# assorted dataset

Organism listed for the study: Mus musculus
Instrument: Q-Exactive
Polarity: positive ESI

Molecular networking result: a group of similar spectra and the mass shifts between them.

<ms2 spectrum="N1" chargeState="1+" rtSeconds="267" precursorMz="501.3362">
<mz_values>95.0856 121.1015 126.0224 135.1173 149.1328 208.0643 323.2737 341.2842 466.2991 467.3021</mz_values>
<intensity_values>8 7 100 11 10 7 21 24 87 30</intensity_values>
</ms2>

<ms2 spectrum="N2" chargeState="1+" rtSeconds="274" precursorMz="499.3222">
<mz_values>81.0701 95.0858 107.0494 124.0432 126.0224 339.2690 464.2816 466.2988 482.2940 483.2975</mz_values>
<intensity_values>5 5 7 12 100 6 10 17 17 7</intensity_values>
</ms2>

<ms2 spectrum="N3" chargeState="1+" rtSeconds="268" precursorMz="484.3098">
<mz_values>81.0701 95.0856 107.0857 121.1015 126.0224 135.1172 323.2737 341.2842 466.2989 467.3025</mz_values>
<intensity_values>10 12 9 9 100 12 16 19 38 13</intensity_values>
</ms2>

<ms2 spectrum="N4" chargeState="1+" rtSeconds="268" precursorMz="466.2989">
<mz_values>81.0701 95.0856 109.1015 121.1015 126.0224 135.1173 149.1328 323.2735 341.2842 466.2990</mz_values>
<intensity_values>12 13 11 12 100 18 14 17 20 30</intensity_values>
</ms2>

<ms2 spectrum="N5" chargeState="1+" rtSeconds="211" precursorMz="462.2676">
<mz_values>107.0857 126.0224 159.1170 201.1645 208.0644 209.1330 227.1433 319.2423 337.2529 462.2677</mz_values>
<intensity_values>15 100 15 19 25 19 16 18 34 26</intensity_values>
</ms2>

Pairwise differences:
N3 to N1: +17.0264, +H3N
N4 to N1: +35.0373, +H5NO
N2 to N1: +2.0139, +H2
N5 to N4: +4.0313, +H4

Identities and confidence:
N1: Peaks explained: 341.2842 C24H37O+, 323.2737 C24H35+, 126.0224 C2H8NO3S+. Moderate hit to Taurolithocholic acid, CC(CCC(=O)NCCS(=O)(=O)O)C1CCC2C3CCC4CC(O)CCC4(C)C3CCC12C; C26H45NO5S as [M+NH4]+. The formula is firmer than the structure. Ambiguous: (((7b)-7-hydroxy-24-oxocholan-24-yl)amino)ethanesulfonic acid (CC(CCC(=O)NCCS(=O)(=O)O)C1CCC2C3C(O)CC4CCCCC4(C)C3CCC12C) fits too.
N3: Fragment formulas: 466.2989 C26H44NO4S+, 126.0224 C2H8NO3S+. Level 2: Taurolithocholic acid | C26H45NO5S | [M+H]+ | CC(CCC(=O)NCCS(=O)(=O)O)C1CCC2C3CCC4CC(O)CCC4(C)C3CCC12C
N4: Ion formula C26H44NO4S+; adduct and structure open. May be an in-source fragment of N1.
N2: Best ion formula, uncertain: C26H47N2O5S+.
N5: Main product ions: 337.2529 C24H33O+, 209.1330 C16H17+, 208.0644 C7H14NO4S+, 126.0224 C2H8NO3S+. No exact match. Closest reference: (((7a,12b)-7,12-dihydroxy-24-oxocholan-24-yl)amino)ethanesulfonic acid, CC(CCC(=O)NCCS(=O)(=O)O)C1CCC2C3C(O)CC4CCCCC4(C)C3CC(O)C12C ([M+H-2H2O]+ 464.2829), shifted by -2.0157 (-H2). (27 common, 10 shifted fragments) That gives C26H40NO4S+. The link is tentative.
